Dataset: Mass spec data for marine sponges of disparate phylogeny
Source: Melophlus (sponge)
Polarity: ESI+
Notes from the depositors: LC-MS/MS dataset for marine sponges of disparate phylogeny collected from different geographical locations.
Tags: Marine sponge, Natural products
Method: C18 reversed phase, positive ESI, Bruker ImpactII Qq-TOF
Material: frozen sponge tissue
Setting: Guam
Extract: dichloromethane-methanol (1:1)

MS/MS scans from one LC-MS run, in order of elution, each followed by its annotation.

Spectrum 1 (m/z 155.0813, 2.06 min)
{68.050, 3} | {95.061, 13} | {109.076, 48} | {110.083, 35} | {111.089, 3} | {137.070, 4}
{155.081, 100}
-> Composition C7H11N2O2+; not identified further.
Annotated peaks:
- 155.081 = precursor
- 137.070 = C7H9N2O+
- 109.076 = C6H9N2+
- 95.061 = C5H7N2+
- 68.050 = C4H6N+

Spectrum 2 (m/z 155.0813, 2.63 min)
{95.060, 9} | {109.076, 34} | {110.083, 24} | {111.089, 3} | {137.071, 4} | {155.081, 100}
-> Composition C7H11N2O2+; not identified further.
Annotated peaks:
- 155.081 = precursor
- 137.071 = C7H9N2O+
- 109.076 = C6H9N2+
- 95.060 = C5H7N2+

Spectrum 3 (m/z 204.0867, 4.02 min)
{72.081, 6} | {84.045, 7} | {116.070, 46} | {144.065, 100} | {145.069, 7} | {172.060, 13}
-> Composition C8H14NO5+; not identified further. Likely class: Carboxylic acids and derivatives.
Annotated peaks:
- 172.060 = C7H10NO4+
- 144.065 = C6H10NO3+
- 116.070 = C5H10NO2+
- 84.045 = C4H6NO+
- 72.081 = C4H10N+

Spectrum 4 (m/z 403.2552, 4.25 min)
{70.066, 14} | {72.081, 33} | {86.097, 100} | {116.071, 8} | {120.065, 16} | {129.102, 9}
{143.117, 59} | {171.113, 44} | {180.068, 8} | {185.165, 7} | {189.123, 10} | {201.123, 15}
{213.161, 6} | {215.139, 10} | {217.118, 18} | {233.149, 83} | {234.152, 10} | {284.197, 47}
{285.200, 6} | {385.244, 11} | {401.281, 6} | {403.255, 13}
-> C18H35N4O6+; most likely C18H34N4O6 as [M+H]+. No structure assigned.
Annotated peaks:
- 403.255 = precursor
- 385.244 = C18H33N4O5+
- 284.197 = C14H26N3O3+
- 233.149 = C10H21N2O4+
- 217.118 = C9H17N2O4+
- 215.139 = C10H19N2O3+
- 213.161 = C11H21N2O2+
- 201.123 = C9H17N2O3+
- 189.123 = C8H17N2O3+
- 185.165 = C10H21N2O+
- 171.113 = C8H15N2O2+
- 143.117 = C7H15N2O+
- 129.102 = C6H13N2O+
- 120.065 = C4H10NO3+
- 116.071 = C5H10NO2+
- 86.097 = C5H12N+
- 72.081 = C4H10N+
- 70.066 = C4H8N+

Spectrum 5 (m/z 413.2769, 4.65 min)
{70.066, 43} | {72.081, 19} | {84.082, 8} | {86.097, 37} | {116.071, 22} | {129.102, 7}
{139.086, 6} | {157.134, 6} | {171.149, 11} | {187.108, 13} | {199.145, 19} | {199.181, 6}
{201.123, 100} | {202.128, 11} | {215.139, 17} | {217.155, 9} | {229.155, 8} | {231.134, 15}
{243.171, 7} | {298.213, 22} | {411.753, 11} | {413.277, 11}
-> C20H37N4O5+; most likely C20H36N4O5 as [M+H]+. No structure assigned.
Annotated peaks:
- 413.277 = precursor
- 298.213 = C15H28N3O3+
- 243.171 = C12H23N2O3+
- 231.134 = C10H19N2O4+
- 229.155 = C11H21N2O3+
- 217.155 = C10H21N2O3+
- 215.139 = C10H19N2O3+
- 201.123 = C9H17N2O3+
- 199.181 = C11H23N2O+
- 199.145 = C10H19N2O2+
- 187.108 = C8H15N2O3+
- 171.149 = C9H19N2O+
- 157.134 = C8H17N2O+
- 139.086 = C7H11N2O+
- 129.102 = C6H13N2O+
- 116.071 = C5H10NO2+
- 86.097 = C5H12N+
- 84.082 = C5H10N+
- 72.081 = C4H10N+
- 70.066 = C4H8N+

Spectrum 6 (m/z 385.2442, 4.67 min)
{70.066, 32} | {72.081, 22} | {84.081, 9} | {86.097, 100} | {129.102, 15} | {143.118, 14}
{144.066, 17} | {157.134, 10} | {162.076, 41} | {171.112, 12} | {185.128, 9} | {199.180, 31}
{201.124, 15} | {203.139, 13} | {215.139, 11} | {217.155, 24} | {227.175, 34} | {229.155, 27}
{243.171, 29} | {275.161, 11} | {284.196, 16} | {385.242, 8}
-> Composition C18H33N4O5+; not identified further.
Annotated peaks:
- 385.242 = precursor
- 284.196 = C14H26N3O3+
- 275.161 = C12H23N2O5+
- 243.171 = C12H23N2O3+
- 229.155 = C11H21N2O3+
- 227.175 = C12H23N2O2+
- 217.155 = C10H21N2O3+
- 215.139 = C10H19N2O3+
- 203.139 = C9H19N2O3+
- 201.124 = C9H17N2O3+
- 199.180 = C11H23N2O+
- 185.128 = C9H17N2O2+
- 171.112 = C8H15N2O2+
- 162.076 = C6H12NO4+
- 157.134 = C8H17N2O+
- 144.066 = C6H10NO3+
- 143.118 = C7H15N2O+
- 129.102 = C6H13N2O+
- 86.097 = C5H12N+
- 84.081 = C5H10N+
- 72.081 = C4H10N+
- 70.066 = C4H8N+

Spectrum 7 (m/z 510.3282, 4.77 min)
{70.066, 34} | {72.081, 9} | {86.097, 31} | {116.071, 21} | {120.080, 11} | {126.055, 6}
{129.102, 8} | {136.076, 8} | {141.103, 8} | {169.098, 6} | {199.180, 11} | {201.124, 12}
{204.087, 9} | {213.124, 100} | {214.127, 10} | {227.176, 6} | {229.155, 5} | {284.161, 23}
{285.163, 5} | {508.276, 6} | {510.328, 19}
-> C25H44N5O6+; most likely C25H43N5O6 as [M+H]+. No structure assigned. Likely class: Polypeptides.
Annotated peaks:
- 510.328 = precursor
- 284.161 = C13H22N3O4+
- 229.155 = C11H21N2O3+
- 227.176 = C12H23N2O2+
- 213.124 = C10H17N2O3+
- 204.087 = C8H14NO5+
- 201.124 = C9H17N2O3+
- 199.180 = C11H23N2O+
- 169.098 = C8H13N2O2+
- 141.103 = C7H13N2O+
- 136.076 = C8H10NO+
- 129.102 = C6H13N2O+
- 126.055 = C6H8NO2+
- 120.080 = C8H10N+
- 116.071 = C5H10NO2+
- 86.097 = C5H12N+
- 72.081 = C4H10N+
- 70.066 = C4H8N+

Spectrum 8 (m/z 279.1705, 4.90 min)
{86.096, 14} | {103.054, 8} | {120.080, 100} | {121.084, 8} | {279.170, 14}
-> [M+H]+, C15H22N2O3, CC(C)CC(NC(=O)C(N)Cc1ccccc1)C(=O)O, H-Phe-Leu-OH [level 2] Could also be Phenylalanylisoleucine (CCC(C)C(NC(=O)C(N)Cc1ccccc1)C(=O)O). Class: Organic acids and derivatives / Carboxylic acids and derivatives.
Annotated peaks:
- 279.170 = precursor
- 120.080 = C8H10N+
- 103.054 = C8H7+
- 86.096 = C5H12N+

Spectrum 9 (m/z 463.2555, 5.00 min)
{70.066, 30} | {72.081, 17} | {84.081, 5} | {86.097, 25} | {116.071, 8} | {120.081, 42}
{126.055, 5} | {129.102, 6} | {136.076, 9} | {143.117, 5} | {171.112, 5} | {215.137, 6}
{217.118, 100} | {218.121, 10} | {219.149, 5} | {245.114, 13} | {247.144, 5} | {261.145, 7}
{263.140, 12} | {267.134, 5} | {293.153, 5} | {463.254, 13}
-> C23H35N4O6+; most likely C23H34N4O6 as [M+H]+. No structure assigned.
Ranked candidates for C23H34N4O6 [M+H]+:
- CC(C)C(NC(=O)C(N)Cc1ccccc1)C(=O)N1CCCC1C(=O)NC(C(=O)O)C(C)O (in silico), p=0.17
- CC(C)C(N)C(=O)NC(Cc1ccccc1)C(=O)N1CCCC1C(=O)NC(C(=O)O)C(C)O (in silico), p=0.04
- something else, p=0.79
Annotated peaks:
- 463.254 = precursor
- 293.153 = C20H21O2+
- 267.134 = C13H19N2O4+
- 263.140 = C14H19N2O3+
- 261.145 = C11H21N2O5+
- 247.144 = C14H19N2O2+
- 245.114 = C10H17N2O5+
- 219.149 = C13H19N2O+
- 217.118 = C9H17N2O4+
- 171.112 = C8H15N2O2+
- 143.117 = C7H15N2O+
- 136.076 = C8H10NO+
- 129.102 = C6H13N2O+
- 126.055 = C6H8NO2+
- 120.081 = C8H10N+
- 116.071 = C5H10NO2+
- 86.097 = C5H12N+
- 84.081 = C5H10N+
- 72.081 = C4H10N+
- 70.066 = C4H8N+

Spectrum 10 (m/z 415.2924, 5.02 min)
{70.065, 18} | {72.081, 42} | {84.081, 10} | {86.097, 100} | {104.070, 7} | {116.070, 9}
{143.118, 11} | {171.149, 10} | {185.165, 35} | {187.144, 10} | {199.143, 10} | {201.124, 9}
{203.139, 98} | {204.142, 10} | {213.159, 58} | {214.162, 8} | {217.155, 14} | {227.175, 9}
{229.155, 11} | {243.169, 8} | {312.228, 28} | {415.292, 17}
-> C20H39N4O5+; most likely C20H38N4O5 as [M+H]+. No structure assigned. Likely class: Polypeptides.
Annotated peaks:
- 415.292 = precursor
- 312.228 = C16H30N3O3+
- 243.169 = C12H23N2O3+
- 229.155 = C11H21N2O3+
- 227.175 = C12H23N2O2+
- 217.155 = C10H21N2O3+
- 213.159 = C11H21N2O2+
- 203.139 = C9H19N2O3+
- 201.124 = C9H17N2O3+
- 199.143 = C10H19N2O2+
- 187.144 = C9H19N2O2+
- 185.165 = C10H21N2O+
- 171.149 = C9H19N2O+
- 143.118 = C7H15N2O+
- 116.070 = C5H10NO2+
- 104.070 = C4H10NO2+
- 86.097 = C5H12N+
- 84.081 = C5H10N+
- 72.081 = C4H10N+
- 70.065 = C4H8N+

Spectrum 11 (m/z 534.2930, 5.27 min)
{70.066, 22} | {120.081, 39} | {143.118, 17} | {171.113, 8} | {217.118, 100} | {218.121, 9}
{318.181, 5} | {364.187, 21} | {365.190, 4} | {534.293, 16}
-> C26H40N5O7+; most likely C26H39N5O7 as [M+H]+. No structure assigned. Likely class: Polypeptides.
Annotated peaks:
- 364.187 = C18H26N3O5+
- 318.181 = C17H24N3O3+
- 217.118 = C9H17N2O4+
- 171.113 = C8H15N2O2+
- 143.118 = C7H15N2O+
- 120.081 = C8H10N+
- 70.066 = C4H8N+

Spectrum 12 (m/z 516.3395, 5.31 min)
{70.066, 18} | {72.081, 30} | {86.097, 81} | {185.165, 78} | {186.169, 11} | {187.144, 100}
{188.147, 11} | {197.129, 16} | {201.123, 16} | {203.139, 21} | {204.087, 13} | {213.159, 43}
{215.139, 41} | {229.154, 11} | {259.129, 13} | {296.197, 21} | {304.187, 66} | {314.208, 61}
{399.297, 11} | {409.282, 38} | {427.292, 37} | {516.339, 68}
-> C24H46N5O7+; most likely C24H45N5O7 as [M+H]+. No structure assigned.
Annotated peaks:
- 516.339 = precursor
- 427.292 = C21H39N4O5+
- 409.282 = C21H37N4O4+
- 399.297 = C20H39N4O4+
- 314.208 = C15H28N3O4+
- 304.187 = C13H26N3O5+
- 296.197 = C15H26N3O3+
- 259.129 = C11H19N2O5+
- 229.154 = C11H21N2O3+
- 215.139 = C10H19N2O3+
- 213.159 = C11H21N2O2+
- 203.139 = C9H19N2O3+
- 201.123 = C9H17N2O3+
- 197.129 = C10H17N2O2+
- 187.144 = C9H19N2O2+
- 185.165 = C10H21N2O+
- 86.097 = C5H12N+
- 72.081 = C4H10N+
- 70.066 = C4H8N+

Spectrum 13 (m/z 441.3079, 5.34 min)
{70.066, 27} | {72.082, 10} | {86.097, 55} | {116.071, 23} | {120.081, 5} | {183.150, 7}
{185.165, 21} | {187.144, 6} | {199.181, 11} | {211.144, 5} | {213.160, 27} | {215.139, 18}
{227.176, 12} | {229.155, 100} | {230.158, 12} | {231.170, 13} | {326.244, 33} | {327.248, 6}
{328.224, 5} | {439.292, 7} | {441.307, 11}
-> C22H41N4O5+; most likely C22H40N4O5 as [M+H]+. No structure assigned. Likely class: Polypeptides.
Annotated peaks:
- 441.307 = precursor
- 328.224 = C16H30N3O4+
- 326.244 = C17H32N3O3+
- 231.170 = C11H23N2O3+
- 229.155 = C11H21N2O3+
- 227.176 = C12H23N2O2+
- 215.139 = C10H19N2O3+
- 213.160 = C11H21N2O2+
- 211.144 = C11H19N2O2+
- 199.181 = C11H23N2O+
- 187.144 = C9H19N2O2+
- 185.165 = C10H21N2O+
- 183.150 = C10H19N2O+
- 120.081 = C8H10N+
- 116.071 = C5H10NO2+
- 86.097 = C5H12N+
- 72.082 = C4H10N+
- 70.066 = C4H8N+

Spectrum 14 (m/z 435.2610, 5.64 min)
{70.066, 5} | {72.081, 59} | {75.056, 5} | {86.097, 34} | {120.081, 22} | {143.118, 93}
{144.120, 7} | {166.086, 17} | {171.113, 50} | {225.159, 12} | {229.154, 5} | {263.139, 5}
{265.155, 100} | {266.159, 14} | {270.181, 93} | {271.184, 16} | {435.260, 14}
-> C22H35N4O5+; most likely C22H34N4O5 as [M+H]+. No structure assigned. Likely class: Polypeptides.
Annotated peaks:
- 435.260 = precursor
- 270.181 = C13H24N3O3+
- 265.155 = C14H21N2O3+
- 263.139 = C14H19N2O3+
- 229.154 = C11H21N2O3+
- 225.159 = C12H21N2O2+
- 171.113 = C8H15N2O2+
- 166.086 = C9H12NO2+
- 143.118 = C7H15N2O+
- 120.081 = C8H10N+
- 86.097 = C5H12N+
- 75.056 = C2H7N2O+
- 72.081 = C4H10N+
- 70.066 = C4H8N+

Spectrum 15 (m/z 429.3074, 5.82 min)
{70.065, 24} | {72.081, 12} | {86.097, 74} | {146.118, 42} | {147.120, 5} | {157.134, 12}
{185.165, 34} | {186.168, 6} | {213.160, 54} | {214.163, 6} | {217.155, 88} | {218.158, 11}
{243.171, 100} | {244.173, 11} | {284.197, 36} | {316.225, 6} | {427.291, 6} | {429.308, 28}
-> C21H41N4O5+; most likely C21H40N4O5 as [M+H]+. No structure assigned. Likely class: Polypeptides.
Annotated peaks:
- 429.308 = precursor
- 284.197 = C14H26N3O3+
- 243.171 = C12H23N2O3+
- 217.155 = C10H21N2O3+
- 213.160 = C11H21N2O2+
- 185.165 = C10H21N2O+
- 157.134 = C8H17N2O+
- 146.118 = C7H16NO2+
- 86.097 = C5H12N+
- 72.081 = C4H10N+
- 70.065 = C4H8N+

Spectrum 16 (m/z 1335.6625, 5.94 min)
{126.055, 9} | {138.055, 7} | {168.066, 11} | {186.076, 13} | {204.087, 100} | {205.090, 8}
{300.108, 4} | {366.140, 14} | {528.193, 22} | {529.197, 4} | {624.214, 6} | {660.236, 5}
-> Sarasinoside H2/I2, C63H102N2O28, [M+H]+, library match (level 2). SMILES COC1CC(C(C)CC(=O)C=C(C)C)C2(C)CCC3(O)C(=C12)CCC1C(C)(C)C(OC2OCC(OC4OC(CO)C(O)C(O)C4NC(C)=O)C(O)C2OC2OC(COC4OC(CO)C(O)C(O)C4OC4OC(CO)C(O)C(O)C4O)C(O)C(O)C2NC(C)=O)CCC13C No standard was run, so an isomer is possible. Belongs to Steroids and steroid derivatives.
Annotated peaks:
- 366.140 = C14H24NO10+
- 300.108 = C13H18NO7+
- 204.087 = C8H14NO5+
- 186.076 = C8H12NO4+
- 168.066 = C8H10NO3+
- 138.055 = C7H8NO2+
- 126.055 = C6H8NO2+

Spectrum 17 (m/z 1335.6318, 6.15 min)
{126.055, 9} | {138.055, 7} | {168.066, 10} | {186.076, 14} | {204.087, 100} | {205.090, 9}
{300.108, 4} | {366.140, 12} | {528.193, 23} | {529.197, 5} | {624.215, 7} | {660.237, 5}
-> Composition C62H99N2O29+; not identified further. Likely class: Steroids and steroid derivatives.
Annotated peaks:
- 366.140 = C14H24NO10+
- 300.108 = C13H18NO7+
- 204.087 = C8H14NO5+
- 186.076 = C8H12NO4+
- 168.066 = C8H10NO3+
- 138.055 = C7H8NO2+
- 126.055 = C6H8NO2+

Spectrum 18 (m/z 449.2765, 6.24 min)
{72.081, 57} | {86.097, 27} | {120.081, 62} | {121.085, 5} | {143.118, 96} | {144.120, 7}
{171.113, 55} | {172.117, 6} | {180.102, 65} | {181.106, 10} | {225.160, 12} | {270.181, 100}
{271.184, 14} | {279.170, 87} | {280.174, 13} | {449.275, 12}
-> C23H37N4O5+; most likely C23H36N4O5 as [M+H]+. No structure assigned. Likely class: Polypeptides.
Annotated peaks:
- 449.275 = precursor
- 279.170 = C15H23N2O3+
- 270.181 = C13H24N3O3+
- 225.160 = C12H21N2O2+
- 180.102 = C10H14NO2+
- 171.113 = C8H15N2O2+
- 143.118 = C7H15N2O+
- 120.081 = C8H10N+
- 86.097 = C5H12N+
- 72.081 = C4H10N+

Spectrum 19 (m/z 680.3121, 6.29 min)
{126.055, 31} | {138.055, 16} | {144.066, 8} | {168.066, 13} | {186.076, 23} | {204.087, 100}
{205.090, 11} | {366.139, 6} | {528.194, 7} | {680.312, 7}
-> Composition C30H50NO16+; not identified further. Likely class: Organooxygen compounds.
Annotated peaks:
- 680.312 = precursor
- 528.194 = C20H34NO15+
- 366.139 = C14H24NO10+
- 204.087 = C8H14NO5+
- 186.076 = C8H12NO4+
- 168.066 = C8H10NO3+
- 144.066 = C6H10NO3+
- 138.055 = C7H8NO2+
- 126.055 = C6H8NO2+

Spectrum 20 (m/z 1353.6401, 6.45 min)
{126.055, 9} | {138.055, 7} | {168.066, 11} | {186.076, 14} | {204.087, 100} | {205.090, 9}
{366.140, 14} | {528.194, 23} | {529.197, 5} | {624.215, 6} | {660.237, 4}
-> Composition C62H101N2O30+; not identified further. Another ion of the same compound would help confirm this.
Annotated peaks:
- 366.140 = C14H24NO10+
- 204.087 = C8H14NO5+
- 186.076 = C8H12NO4+
- 168.066 = C8H10NO3+
- 138.055 = C7H8NO2+
- 126.055 = C6H8NO2+

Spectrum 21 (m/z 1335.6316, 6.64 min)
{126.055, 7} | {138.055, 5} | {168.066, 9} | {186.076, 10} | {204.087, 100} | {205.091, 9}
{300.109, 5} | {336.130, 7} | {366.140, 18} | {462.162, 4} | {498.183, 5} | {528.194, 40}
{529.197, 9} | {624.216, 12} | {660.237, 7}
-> Composition C62H99N2O29+; not identified further. Likely class: Steroids and steroid derivatives.
Annotated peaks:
- 462.162 = C19H28NO12+
- 366.140 = C14H24NO10+
- 336.130 = C13H22NO9+
- 300.109 = C13H18NO7+
- 204.087 = C8H14NO5+
- 186.076 = C8H12NO4+
- 168.066 = C8H10NO3+
- 138.055 = C7H8NO2+
- 126.055 = C6H8NO2+

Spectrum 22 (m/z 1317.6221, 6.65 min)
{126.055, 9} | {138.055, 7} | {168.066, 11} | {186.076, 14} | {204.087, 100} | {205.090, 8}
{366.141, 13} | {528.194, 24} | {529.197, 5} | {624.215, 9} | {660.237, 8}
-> Composition C62H97N2O28+; not identified further. Likely class: Steroids and steroid derivatives.
Annotated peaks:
- 366.141 = C14H24NO10+
- 204.087 = C8H14NO5+
- 186.076 = C8H12NO4+
- 168.066 = C8H10NO3+
- 138.055 = C7H8NO2+
- 126.055 = C6H8NO2+

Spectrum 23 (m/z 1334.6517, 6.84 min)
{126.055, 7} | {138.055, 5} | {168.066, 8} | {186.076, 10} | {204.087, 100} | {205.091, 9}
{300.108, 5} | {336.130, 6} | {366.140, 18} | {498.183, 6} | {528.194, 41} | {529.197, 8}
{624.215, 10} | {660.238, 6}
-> Composition C62H100N3O28+; not identified further. Another ion of the same compound would help confirm this.
Annotated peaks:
- 366.140 = C14H24NO10+
- 336.130 = C13H22NO9+
- 300.108 = C13H18NO7+
- 204.087 = C8H14NO5+
- 186.076 = C8H12NO4+
- 168.066 = C8H10NO3+
- 138.055 = C7H8NO2+
- 126.055 = C6H8NO2+

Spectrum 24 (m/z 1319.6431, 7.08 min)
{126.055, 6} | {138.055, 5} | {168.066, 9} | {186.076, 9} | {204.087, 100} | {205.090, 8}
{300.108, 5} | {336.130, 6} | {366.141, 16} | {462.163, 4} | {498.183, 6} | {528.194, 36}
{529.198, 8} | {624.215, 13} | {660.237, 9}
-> Composition C62H99N2O28+; not identified further. Likely class: Steroids and steroid derivatives.
Annotated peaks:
- 366.141 = C14H24NO10+
- 336.130 = C13H22NO9+
- 300.108 = C13H18NO7+
- 204.087 = C8H14NO5+
- 186.076 = C8H12NO4+
- 168.066 = C8H10NO3+
- 138.055 = C7H8NO2+
- 126.055 = C6H8NO2+

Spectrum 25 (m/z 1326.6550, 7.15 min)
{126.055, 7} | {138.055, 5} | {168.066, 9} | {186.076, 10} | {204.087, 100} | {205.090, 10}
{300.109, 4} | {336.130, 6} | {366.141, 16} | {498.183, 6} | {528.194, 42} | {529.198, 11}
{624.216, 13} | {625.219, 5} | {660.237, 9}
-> Composition C64H100N3O26+; not identified further. Another ion of the same compound would help confirm this.
Annotated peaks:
- 366.141 = C14H24NO10+
- 336.130 = C13H22NO9+
- 300.109 = C13H18NO7+
- 204.087 = C8H14NO5+
- 186.076 = C8H12NO4+
- 168.066 = C8H10NO3+
- 138.055 = C7H8NO2+
- 126.055 = C6H8NO2+
